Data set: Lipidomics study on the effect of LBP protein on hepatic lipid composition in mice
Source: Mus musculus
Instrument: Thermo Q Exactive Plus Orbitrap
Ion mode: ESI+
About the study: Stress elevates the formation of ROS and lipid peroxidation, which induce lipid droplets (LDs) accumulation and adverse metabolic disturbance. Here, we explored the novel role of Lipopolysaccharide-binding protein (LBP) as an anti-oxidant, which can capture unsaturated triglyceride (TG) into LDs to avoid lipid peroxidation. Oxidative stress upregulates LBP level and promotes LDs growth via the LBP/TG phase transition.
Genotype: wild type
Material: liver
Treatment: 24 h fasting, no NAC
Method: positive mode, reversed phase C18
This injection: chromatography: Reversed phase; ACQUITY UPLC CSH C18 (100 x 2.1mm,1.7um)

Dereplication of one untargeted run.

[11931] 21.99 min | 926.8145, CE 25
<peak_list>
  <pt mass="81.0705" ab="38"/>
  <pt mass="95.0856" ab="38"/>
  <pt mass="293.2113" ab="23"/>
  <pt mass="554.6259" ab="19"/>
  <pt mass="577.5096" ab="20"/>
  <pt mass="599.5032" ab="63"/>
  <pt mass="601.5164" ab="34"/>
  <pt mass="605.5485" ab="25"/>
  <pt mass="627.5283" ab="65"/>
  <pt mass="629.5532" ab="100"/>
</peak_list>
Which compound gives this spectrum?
The ion is C59H108NO6+. Class: Glycerolipids. Confidence 0.99.
Annotated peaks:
629.5532 = C41H73O4+
599.5032 = C39H67O4+
577.5096 = C36H67NO4+•
293.2113 = C18H29O3+
95.0856 = C7H11+
81.0705 = C6H9+

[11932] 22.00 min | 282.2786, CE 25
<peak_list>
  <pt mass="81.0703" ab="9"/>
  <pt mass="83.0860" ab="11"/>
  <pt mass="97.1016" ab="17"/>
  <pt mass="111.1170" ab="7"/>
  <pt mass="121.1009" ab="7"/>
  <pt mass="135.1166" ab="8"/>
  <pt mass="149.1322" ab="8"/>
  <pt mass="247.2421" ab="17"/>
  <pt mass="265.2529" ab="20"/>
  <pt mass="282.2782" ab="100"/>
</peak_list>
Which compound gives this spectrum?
Tentative: FA 18:1 amide (C18H35NO, [M+H]+). Compound class: fatty acid amide.
Annotated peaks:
282.2782 = C18H36NO+ precursor
265.2529 = C18H33O+ (NH3 lost)
247.2421 = C18H31+ (H2O + NH3 lost)
149.1322 = C11H17+
135.1166 = C10H15+
111.1170 = C8H15+
97.1016 = C7H13+
83.0860 = C6H11+

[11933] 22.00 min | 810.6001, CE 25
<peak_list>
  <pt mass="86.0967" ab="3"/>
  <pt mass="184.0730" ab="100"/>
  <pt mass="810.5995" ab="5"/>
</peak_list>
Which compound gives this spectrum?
Likely formula C46H84NO8P ([M+H]+, ion C46H85NO8P+). Class: Glycerophospholipids. Confidence 1.00.
Annotated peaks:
810.5995 = C46H85NO8P+ precursor
184.0730 = C5H15NO4P+

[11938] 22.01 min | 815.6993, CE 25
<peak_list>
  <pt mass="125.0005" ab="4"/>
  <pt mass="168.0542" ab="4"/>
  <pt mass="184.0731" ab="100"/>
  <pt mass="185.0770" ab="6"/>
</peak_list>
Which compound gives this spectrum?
Likely formula C47H95N2O6P ([M+H]+, ion C47H96N2O6P+). Class: Sphingolipids. Confidence 0.95.
Annotated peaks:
184.0731 = C5H15NO4P+

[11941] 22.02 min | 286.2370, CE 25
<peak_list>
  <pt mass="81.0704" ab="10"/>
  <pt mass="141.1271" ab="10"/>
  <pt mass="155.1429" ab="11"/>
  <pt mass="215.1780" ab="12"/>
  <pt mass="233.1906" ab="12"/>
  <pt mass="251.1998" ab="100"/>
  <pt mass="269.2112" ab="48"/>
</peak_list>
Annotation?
Likely formula C16H28O3 ([M+NH4]+, ion C16H32NO3+). Confidence 0.85.
Annotated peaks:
269.2112 = C16H29O3+ (NH3 lost)
251.1998 = C16H27O2+ (H2O + NH3 lost)
233.1906 = C16H25O+ (2 H2O + NH3 lost)
155.1429 = C10H19O+
141.1271 = C9H17O+
81.0704 = C6H9+

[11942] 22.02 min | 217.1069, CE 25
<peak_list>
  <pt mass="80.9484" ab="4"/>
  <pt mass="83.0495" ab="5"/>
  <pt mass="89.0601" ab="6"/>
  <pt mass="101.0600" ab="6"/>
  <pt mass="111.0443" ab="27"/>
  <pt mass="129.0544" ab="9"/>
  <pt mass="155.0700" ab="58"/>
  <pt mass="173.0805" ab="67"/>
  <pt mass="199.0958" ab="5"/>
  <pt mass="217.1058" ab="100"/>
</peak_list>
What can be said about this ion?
Unknown.

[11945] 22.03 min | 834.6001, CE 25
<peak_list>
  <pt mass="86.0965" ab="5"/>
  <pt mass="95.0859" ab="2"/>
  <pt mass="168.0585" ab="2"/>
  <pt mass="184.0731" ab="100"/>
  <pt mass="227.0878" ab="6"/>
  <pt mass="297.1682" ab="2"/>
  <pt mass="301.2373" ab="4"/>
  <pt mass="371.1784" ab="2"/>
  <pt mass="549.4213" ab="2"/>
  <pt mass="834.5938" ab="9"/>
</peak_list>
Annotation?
Lipid: PC 40:6 (C48H84NO8P, [M+H]+).
Annotated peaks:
834.5938 = C48H85NO8P+ precursor
301.2373 = C17H33O4+
184.0731 = C5H15NO4P+
86.0965 = C5H12N+

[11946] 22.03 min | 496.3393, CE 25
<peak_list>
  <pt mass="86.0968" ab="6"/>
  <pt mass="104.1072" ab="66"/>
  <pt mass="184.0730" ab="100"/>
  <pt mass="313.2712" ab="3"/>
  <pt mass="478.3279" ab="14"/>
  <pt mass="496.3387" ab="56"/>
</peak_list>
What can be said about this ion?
Lipid: LPC 16:0 (C24H50NO7P, [M+H]+).
Annotated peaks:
496.3387 = C24H51NO7P+ precursor
478.3279 = C24H49NO6P+ (H2O lost)
184.0730 = C5H15NO4P+
104.1072 = C5H14NO+
86.0968 = C5H12N+

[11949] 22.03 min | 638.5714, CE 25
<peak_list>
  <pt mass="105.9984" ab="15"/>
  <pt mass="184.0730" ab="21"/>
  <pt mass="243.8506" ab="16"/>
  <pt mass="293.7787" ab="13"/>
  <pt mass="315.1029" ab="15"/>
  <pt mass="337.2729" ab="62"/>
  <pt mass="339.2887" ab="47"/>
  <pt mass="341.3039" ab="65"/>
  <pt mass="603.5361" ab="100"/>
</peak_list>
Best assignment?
[M+NH4]+ of DG 36:2, C39H72O5 (rule-based lipid annotation). Sum composition; the individual chains are not resolved.
Annotated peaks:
603.5361 = C39H71O4+ (H2O + NH3 lost)
339.2887 = C21H39O3+
337.2729 = C21H37O3+

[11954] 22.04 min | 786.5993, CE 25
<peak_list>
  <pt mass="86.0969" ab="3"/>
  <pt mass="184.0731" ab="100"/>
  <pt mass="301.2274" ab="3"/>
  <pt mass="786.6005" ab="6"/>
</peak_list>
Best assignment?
phosphatidylcholine; PC 36:2; C44H84NO8P; [M+H]+. Sum composition; the individual chains are not resolved.
Annotated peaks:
786.6005 = C44H85NO8P+ precursor
184.0731 = C5H15NO4P+

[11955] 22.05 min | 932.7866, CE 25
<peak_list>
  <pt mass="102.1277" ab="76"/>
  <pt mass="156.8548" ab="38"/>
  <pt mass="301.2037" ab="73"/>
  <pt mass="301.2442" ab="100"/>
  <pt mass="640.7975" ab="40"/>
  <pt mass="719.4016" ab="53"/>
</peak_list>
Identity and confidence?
Unknown.

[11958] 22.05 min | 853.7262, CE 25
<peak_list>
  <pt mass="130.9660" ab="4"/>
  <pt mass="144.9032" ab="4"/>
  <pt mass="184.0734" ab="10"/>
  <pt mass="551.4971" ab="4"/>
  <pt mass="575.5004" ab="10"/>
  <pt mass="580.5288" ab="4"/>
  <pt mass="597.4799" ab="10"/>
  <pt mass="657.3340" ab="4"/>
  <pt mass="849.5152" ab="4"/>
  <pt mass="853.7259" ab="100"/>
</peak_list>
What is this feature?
Not annotated.

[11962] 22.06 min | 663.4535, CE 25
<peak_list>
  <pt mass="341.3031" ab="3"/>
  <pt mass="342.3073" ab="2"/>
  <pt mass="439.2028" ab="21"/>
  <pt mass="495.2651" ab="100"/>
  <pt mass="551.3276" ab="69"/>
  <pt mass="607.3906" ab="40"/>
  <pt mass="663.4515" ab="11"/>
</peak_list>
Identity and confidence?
Level 2: Tris(2,4-di-tert-butylphenyl)phosphate | C42H63O4P | [M+H]+ | CC(C)(C)c1ccc(OP(=O)(Oc2ccc(C(C)(C)C)cc2C(C)(C)C)Oc2ccc(C(C)(C)C)cc2C(C)(C)C)c(C(C)(C)C)c1. Belongs to Organic acids and derivatives / Organic phosphoric acids and derivatives.
Annotated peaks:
663.4515 = C42H64O4P+ precursor
607.3906 = C38H56O4P+ (C4H8 lost)
551.3276 = C34H48O4P+
495.2651 = C30H40O4P+
439.2028 = C26H32O4P+

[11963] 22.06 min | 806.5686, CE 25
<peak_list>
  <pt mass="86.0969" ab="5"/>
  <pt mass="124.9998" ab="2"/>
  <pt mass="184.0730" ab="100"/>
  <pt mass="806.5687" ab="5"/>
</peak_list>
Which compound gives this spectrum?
[M+H]+ of PC 38:6, C46H80NO8P. Confidence 0.97.
Annotated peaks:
806.5687 = C46H81NO8P+ precursor
184.0730 = C5H15NO4P+
86.0969 = C5H12N+

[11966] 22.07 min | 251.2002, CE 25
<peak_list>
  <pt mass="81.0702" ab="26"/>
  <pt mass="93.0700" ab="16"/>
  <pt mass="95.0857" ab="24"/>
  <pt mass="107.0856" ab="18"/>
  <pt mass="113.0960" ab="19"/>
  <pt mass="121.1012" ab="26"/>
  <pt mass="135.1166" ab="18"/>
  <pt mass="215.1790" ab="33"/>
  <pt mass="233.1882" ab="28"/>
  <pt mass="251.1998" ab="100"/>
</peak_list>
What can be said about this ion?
The ion is C16H27O2+. Confidence 1.00.
Annotated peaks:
251.1998 = C16H27O2+ precursor
215.1790 = C16H23+ (2 H2O lost)
135.1166 = C10H15+
121.1012 = C9H13+
113.0960 = C7H13O+
107.0856 = C8H11+
95.0857 = C7H11+
93.0700 = C7H9+
81.0702 = C6H9+

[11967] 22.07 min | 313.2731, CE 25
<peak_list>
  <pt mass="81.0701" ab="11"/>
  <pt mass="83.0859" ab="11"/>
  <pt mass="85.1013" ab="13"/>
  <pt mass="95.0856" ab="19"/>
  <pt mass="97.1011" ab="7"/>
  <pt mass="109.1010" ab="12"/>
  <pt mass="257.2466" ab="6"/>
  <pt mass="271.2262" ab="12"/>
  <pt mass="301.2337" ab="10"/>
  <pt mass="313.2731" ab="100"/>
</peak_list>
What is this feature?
The ion is C19H37O3+. Class: Glycerolipids. May be an in-source fragment. Confidence 1.00.
Annotated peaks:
313.2731 = C19H37O3+ precursor
271.2262 = C16H31O3+ (C3H6 lost)
109.1010 = C8H13+
97.1011 = C7H13+
95.0856 = C7H11+
85.1013 = C6H13+
83.0859 = C6H11+
81.0701 = C6H9+

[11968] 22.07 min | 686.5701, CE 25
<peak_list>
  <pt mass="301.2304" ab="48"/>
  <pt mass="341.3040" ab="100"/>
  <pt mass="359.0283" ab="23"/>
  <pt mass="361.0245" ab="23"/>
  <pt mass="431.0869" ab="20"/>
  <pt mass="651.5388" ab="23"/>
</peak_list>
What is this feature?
Ion formula probably C43H76NO5+.
Annotated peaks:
651.5388 = C43H71O4+ (H2O + NH3 lost)
341.3040 = C21H41O3+

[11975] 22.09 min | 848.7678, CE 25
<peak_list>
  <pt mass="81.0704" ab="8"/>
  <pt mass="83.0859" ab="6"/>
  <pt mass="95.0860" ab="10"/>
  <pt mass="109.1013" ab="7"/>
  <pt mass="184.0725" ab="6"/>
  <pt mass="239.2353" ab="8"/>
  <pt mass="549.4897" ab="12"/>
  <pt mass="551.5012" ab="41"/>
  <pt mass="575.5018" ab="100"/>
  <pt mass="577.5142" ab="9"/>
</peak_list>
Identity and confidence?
Lipid: TG 50:2 (C53H98O6, [M+NH4]+). Sum composition; the individual chains are not resolved.
Annotated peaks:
575.5018 = C37H67O4+
549.4897 = C35H65O4+
109.1013 = C8H13+
95.0860 = C7H11+
83.0859 = C6H11+
81.0704 = C6H9+

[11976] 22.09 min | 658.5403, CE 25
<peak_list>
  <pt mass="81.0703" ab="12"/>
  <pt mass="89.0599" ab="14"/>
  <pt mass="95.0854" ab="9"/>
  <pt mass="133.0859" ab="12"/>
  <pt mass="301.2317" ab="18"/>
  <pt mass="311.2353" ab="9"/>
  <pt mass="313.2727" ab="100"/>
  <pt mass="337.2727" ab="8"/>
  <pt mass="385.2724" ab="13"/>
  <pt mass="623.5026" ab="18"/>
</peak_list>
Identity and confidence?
Level 3: DG 16:0_22:6 | C41H68O5 | [M+NH4]+.
Annotated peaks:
623.5026 = C41H67O4+ (H2O + NH3 lost)
95.0854 = C7H11+
81.0703 = C6H9+

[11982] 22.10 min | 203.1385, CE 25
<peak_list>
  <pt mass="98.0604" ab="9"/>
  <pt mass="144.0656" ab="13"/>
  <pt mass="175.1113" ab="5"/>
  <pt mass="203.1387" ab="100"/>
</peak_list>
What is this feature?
The ion is C9H19N2O3+. Confidence 0.95.
Annotated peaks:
203.1387 = C9H19N2O3+ precursor
144.0656 = C6H10NO3+ (C3H9N lost)
98.0604 = C5H8NO+

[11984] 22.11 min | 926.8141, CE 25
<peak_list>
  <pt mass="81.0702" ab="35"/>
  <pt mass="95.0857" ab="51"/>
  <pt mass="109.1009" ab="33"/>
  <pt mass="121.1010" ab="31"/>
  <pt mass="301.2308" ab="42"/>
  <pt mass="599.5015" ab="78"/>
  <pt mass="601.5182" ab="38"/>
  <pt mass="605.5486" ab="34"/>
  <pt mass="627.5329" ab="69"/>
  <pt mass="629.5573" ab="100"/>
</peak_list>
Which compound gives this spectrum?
The ion is C59H108NO6+. Class: Glycerolipids. Confidence 0.98.
Annotated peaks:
627.5329 = C41H71O4+
605.5486 = C39H73O4+
601.5182 = C39H69O4+
121.1010 = C9H13+
109.1009 = C8H13+
95.0857 = C7H11+
81.0702 = C6H9+

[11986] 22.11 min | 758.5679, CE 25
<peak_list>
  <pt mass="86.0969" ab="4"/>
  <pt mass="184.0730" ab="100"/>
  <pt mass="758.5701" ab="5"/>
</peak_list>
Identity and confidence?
Level 3: PC 34:2 | C42H80NO8P | [M+H]+. Sum composition; the individual chains are not resolved.
Annotated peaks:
758.5701 = C42H81NO8P+ precursor
184.0730 = C5H15NO4P+

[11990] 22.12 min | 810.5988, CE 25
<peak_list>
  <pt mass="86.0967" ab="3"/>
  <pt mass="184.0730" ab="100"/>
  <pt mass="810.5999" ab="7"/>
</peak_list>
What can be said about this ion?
Likely formula C46H84NO8P ([M+H]+, ion C46H85NO8P+). Class: Glycerophospholipids. Confidence 1.00.
Annotated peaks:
810.5999 = C46H85NO8P+ precursor
184.0730 = C5H15NO4P+

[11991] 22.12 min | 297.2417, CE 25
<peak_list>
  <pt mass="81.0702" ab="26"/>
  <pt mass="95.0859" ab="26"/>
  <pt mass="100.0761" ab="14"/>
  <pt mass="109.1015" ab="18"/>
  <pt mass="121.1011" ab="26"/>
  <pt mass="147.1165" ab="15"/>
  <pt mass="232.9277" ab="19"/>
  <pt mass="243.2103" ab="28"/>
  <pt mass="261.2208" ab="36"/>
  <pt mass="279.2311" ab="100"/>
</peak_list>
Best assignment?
The ion is C18H33O3+. Confidence 1.00.
Annotated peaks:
279.2311 = C18H31O2+ (H2O lost)
261.2208 = C18H29O+ (2 H2O lost)
243.2103 = C18H27+ (3 H2O lost)
147.1165 = C11H15+
121.1011 = C9H13+
109.1015 = C8H13+
95.0859 = C7H11+
81.0702 = C6H9+

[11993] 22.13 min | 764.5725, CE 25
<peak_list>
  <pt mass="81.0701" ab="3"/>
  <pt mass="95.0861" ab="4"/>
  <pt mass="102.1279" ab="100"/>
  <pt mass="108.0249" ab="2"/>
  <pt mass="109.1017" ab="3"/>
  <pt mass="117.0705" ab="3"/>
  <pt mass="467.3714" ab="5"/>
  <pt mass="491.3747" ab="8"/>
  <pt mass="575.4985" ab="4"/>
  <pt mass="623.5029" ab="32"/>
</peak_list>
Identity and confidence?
No confident match or formula.

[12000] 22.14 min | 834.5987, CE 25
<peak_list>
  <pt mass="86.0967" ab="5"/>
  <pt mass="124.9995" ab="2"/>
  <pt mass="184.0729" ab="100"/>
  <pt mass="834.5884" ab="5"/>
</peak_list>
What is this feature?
PC 40:6, C48H84NO8P, [M+H]+; phosphatidylcholine by its class-specific fragments.
Annotated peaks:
184.0729 = C5H15NO4P+
86.0967 = C5H12N+

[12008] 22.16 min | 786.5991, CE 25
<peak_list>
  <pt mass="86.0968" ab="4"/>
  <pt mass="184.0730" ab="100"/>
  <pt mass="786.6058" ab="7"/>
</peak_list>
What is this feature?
The ion is C44H85NO8P+. Class: Glycerophospholipids. Confidence 1.00.
Annotated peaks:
786.6058 = C44H85NO8P+ precursor
184.0730 = C5H15NO4P+
86.0968 = C5H12N+

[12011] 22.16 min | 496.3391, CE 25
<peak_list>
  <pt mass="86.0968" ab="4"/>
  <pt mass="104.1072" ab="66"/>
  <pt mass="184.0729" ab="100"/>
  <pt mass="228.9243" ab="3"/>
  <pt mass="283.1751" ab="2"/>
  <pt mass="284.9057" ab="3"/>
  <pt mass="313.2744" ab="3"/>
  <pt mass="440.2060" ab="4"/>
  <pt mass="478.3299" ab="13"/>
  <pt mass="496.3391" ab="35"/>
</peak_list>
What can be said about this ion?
Fragments are those of a lysophosphatidylcholine. Mass fits LPC 16:0, C24H50NO7P, as [M+H]+. The spectrum gives chain length, not branching or attachment site.
Annotated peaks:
496.3391 = C24H51NO7P+ precursor
478.3299 = C24H49NO6P+ (H2O lost)
184.0729 = C5H15NO4P+
104.1072 = C5H14NO+
86.0968 = C5H12N+

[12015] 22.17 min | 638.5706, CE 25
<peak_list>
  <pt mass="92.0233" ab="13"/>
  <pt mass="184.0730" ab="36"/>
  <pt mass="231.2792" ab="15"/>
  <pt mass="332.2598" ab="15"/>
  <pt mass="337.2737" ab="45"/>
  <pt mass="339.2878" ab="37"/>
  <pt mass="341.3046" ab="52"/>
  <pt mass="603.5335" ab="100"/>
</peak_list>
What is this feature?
DG 36:2, C39H72O5, [M+NH4]+; diacylglycerol by its class-specific fragments.
Annotated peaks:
603.5335 = C39H71O4+ (H2O + NH3 lost)
341.3046 = C21H41O3+
337.2737 = C21H37O3+
332.2598 = C21H34NO2+

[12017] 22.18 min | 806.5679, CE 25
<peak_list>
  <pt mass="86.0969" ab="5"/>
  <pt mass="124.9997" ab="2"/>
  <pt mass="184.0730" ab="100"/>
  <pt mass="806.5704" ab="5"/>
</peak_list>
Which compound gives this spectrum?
[M+H]+ of PC 38:6, C46H80NO8P. Confidence 0.97.
Annotated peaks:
806.5704 = C46H81NO8P+ precursor
184.0730 = C5H15NO4P+
86.0969 = C5H12N+

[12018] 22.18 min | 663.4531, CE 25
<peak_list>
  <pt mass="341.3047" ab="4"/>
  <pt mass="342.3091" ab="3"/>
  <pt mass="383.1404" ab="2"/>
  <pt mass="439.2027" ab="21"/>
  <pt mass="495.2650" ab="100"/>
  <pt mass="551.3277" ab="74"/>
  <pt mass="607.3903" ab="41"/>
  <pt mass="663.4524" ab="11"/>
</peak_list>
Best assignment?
Putatively Tris(2,4-di-tert-butylphenyl)phosphate (C42H63O4P, [M+H]+): CC(C)(C)c1ccc(OP(=O)(Oc2ccc(C(C)(C)C)cc2C(C)(C)C)Oc2ccc(C(C)(C)C)cc2C(C)(C)C)c(C(C)(C)C)c1.
Annotated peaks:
663.4524 = C42H64O4P+ precursor
607.3903 = C38H56O4P+ (C4H8 lost)
551.3277 = C34H48O4P+
495.2650 = C30H40O4P+
439.2027 = C26H32O4P+
383.1404 = C22H24O4P+

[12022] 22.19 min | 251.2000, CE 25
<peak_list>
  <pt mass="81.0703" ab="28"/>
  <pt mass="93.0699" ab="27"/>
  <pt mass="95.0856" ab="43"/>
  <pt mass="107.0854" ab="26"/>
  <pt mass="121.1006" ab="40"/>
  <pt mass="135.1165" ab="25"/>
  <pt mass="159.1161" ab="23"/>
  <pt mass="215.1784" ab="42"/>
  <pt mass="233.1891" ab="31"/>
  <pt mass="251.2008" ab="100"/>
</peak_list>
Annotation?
The ion is C16H27O2+. Confidence 1.00.
Annotated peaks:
251.2008 = C16H27O2+ precursor
135.1165 = C10H15+
121.1006 = C9H13+
107.0854 = C8H11+
95.0856 = C7H11+
93.0699 = C7H9+
81.0703 = C6H9+

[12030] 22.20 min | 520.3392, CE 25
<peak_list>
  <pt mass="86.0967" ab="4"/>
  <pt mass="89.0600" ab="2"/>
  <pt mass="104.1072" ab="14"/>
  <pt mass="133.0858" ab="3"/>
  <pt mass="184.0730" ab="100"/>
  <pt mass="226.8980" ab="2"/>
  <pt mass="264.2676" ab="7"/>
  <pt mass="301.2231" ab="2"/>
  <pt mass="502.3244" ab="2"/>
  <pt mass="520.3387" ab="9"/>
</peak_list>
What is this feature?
LPC 18:2, C26H50NO7P, [M+H]+; lysophosphatidylcholine by its class-specific fragments. Double-bond position and branching are not determined.
Annotated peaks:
520.3387 = C26H51NO7P+ precursor
184.0730 = C5H15NO4P+
104.1072 = C5H14NO+
86.0967 = C5H12N+

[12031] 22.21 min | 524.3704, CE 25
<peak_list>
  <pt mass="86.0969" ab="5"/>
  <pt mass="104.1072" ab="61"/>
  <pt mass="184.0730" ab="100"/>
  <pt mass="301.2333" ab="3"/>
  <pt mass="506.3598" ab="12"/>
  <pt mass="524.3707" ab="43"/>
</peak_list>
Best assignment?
Level 3: LPC 18:0 | C26H54NO7P | [M+H]+.
Annotated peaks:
524.3707 = C26H55NO7P+ precursor
506.3598 = C26H53NO6P+ (H2O lost)
184.0730 = C5H15NO4P+
104.1072 = C5H14NO+
86.0969 = C5H12N+

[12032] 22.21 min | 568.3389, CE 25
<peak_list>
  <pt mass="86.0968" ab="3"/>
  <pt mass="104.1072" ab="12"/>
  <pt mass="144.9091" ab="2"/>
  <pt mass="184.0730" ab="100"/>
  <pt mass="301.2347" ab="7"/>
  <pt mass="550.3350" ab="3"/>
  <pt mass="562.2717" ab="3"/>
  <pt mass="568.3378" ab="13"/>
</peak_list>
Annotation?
[M+H]+ of LPC 22:6, C30H50NO7P (rule-based lipid annotation). The chain is known only by its carbons and double bonds.
Annotated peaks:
568.3378 = C30H51NO7P+ precursor
184.0730 = C5H15NO4P+
104.1072 = C5H14NO+

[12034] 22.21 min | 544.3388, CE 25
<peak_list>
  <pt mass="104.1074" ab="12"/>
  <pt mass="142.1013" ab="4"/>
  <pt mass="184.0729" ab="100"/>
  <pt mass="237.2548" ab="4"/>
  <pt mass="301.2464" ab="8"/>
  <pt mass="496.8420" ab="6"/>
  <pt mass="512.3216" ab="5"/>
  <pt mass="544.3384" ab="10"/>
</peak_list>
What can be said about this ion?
LPC 20:4, C28H50NO7P, [M+H]+; lysophosphatidylcholine by its class-specific fragments.
Annotated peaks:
544.3384 = C28H51NO7P+ precursor
184.0729 = C5H15NO4P+
104.1074 = C5H14NO+

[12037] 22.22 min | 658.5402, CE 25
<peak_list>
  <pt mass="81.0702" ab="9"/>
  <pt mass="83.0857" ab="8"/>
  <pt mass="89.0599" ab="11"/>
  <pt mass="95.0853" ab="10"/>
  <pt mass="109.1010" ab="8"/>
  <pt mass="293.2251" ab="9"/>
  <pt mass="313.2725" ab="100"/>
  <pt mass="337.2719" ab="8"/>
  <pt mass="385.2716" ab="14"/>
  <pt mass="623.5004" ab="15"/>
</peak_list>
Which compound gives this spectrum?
Level 3: DG 16:0_22:6 | C41H68O5 | [M+NH4]+.
Annotated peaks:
109.1010 = C8H13+
95.0853 = C7H11+
83.0857 = C6H11+
81.0702 = C6H9+

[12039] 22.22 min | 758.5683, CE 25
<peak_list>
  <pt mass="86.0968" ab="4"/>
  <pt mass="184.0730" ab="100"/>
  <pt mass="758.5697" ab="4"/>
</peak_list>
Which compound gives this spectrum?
[M+H]+ of PC 34:2, C42H80NO8P. Confidence 0.99.
Annotated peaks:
758.5697 = C42H81NO8P+ precursor
184.0730 = C5H15NO4P+
